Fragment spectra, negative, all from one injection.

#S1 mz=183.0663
Ion at 165.0558, int. 18 C9H9O3- (H2O lost); Ion at 139.0402, int. 47 C7H7O3- (C2H4O lost); Ion at 137.0609, int. 27 C8H9O2- (CH2O2 lost); Ion at 122.0378, int. 17 C7H6O2-•; Ion at 121.0297, int. 65 C7H5O2- (C2H6O2 lost); Ion at 99.0089, int. 100 C4H3O3- (C5H8O lost); Ion at 95.0503, int. 11 C6H7O- (C3H4O3 lost); Ion at 93.0347, int. 20 C6H5O- (C3H6O3 lost); Ion at 83.0504, int. 56 C5H7O-; Ion at 71.0139, int. 42 C3H3O2-
Assignment: Ion formula C9H11O4-; adduct and structure open. Confidence 1.00. Energy setting: 27.5.

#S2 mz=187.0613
Ion at 187.0613, int. 28 precursor; Ion at 169.0508, int. 99 C8H9O4- (H2O lost); Ion at 159.0451, int. 5; Ion at 143.0716, int. 100 C7H11O3- (CO2 lost); Ion at 139.0403, int. 12 C7H7O3- (CH4O2 lost); Ion at 125.0973, int. 6; Ion at 125.0610, int. 7 C7H9O2- (CH2O3 lost); Ion at 113.0609, int. 7 C6H9O2- (C2H2O3 lost); Ion at 99.0089, int. 10 C4H3O3- (C4H8O2 lost); Ion at 59.0138, int. 7 C2H3O2-
Assignment: Likely formula C8H12O5 ([M-H]-, ion C8H11O5-). Confidence 0.96. Energy setting: 27.5.

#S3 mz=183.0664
Ion at 165.0559, int. 7 C9H9O3- (H2O lost); Ion at 139.0403, int. 87 C7H7O3- (C2H4O lost); Ion at 137.0610, int. 17 C8H9O2- (CH2O2 lost); Ion at 121.0297, int. 40 C7H5O2- (C2H6O2 lost); Ion at 111.0455, int. 9 C6H7O2- (C3H4O2 lost); Ion at 99.0089, int. 100 C4H3O3- (C5H8O lost); Ion at 95.0503, int. 8 C6H7O- (C3H4O3 lost); Ion at 93.0347, int. 16 C6H5O- (C3H6O3 lost); Ion at 83.0504, int. 60 C5H7O-; Ion at 71.0139, int. 27 C3H3O2-
Assignment: Ion formula C9H11O4-; adduct and structure open. Confidence 1.00. Energy setting: 27.5.

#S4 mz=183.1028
Ion at 183.1025, int. 59 precursor; Ion at 139.1129, int. 34 C9H15O- (CO2 lost); Ion at 123.0820, int. 12 C8H11O- (C2H4O2 lost); Ion at 113.0607, int. 12 C6H9O2- (C4H6O lost); Ion at 111.0816, int. 31 C7H11O- (C3H4O2 lost); Ion at 85.0662, int. 5 C5H9O- (C5H6O2 lost); Ion at 83.0505, int. 5 C5H7O-; Ion at 71.0502, int. 34 C4H7O-; Ion at 69.0346, int. 100 C4H5O-; Ion at 57.0345, int. 45 C3H5O-
Assignment: Ion formula C10H15O3-; adduct and structure open. Confidence 1.00. Energy setting: 27.5.

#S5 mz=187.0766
Ion at 187.0765, int. 100 precursor; Ion at 173.0563, int. 2; Ion at 172.0531, int. 36 C11H8O2-•; Ion at 125.0974, int. 1
Assignment: Ion formula C12H11O2-; adduct and structure open. Confidence 0.98. Energy setting: 27.5.

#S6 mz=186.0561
Ion at 143.0698, int. 5; Ion at 142.0664, int. 100 C10H8N- (CO2 lost)
Assignment: Likely formula C11H9NO2 ([M-H]-, ion C11H8NO2-). Confidence 0.98. Energy setting: 27.5.
Chance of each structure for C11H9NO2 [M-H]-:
Indoleacrylic acid, O=C(O)C=Cc1c[nH]c2ccccc12 (0.41)
1-methyl-1,4-dihydrofuro[3,4-b]indol-3-one, CC1OC(=O)c2[nH]c3ccccc3c21 (0.04)
not listed (0.55)

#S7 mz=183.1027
Ion at 183.1028, int. 100 precursor; Ion at 165.0924, int. 15 C10H13O2- (H2O lost); Ion at 153.0927, int. 7 C9H13O2- (CH2O lost); Ion at 139.1131, int. 4 C9H15O- (CO2 lost); Ion at 137.0977, int. 4 C9H13O- (CH2O2 lost); Ion at 113.0245, int. 4 C5H5O3- (C5H10 lost); Ion at 99.0453, int. 8 C5H7O2- (C5H8O lost); Ion at 98.0374, int. 6; Ion at 83.0502, int. 6 C5H7O-; Ion at 69.0346, int. 3 C4H5O-
Assignment: Ion formula C10H15O3-; adduct and structure open. Confidence 1.00. Energy setting: 27.5.

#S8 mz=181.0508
Ion at 181.0508, int. 50 precursor; Ion at 153.0561, int. 72 C8H9O3- (CO lost); Ion at 137.0246, int. 42 C7H5O3- (C2H4O lost); Ion at 135.0453, int. 76 C8H7O2- (CH2O2 lost); Ion at 125.0611, int. 75 C7H9O2- (C2O2 lost); Ion at 123.0453, int. 26 C7H7O2- (C2H2O2 lost); Ion at 107.0504, int. 60 C7H7O- (C2H2O3 lost); Ion at 97.0296, int. 100 C5H5O2- (C4H4O2 lost); Ion at 71.0138, int. 49 C3H3O2-; Ion at 69.0346, int. 57 C4H5O-
Assignment: Level 3: related to the [M-H]- ion of Terrein, CC=CC1=CC(=O)C(O)C1O, with +CO (+27.9949 Da). So [M-H]- of C9H10O4. The formula is firmer than the structure. Energy setting: 27.5.

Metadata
Source given for the study: Leonurus japonicus
MS platform: Q Exactive
Data set: Reference metabolome of Leonurus japonicus, several tissues, redundant spectra removed
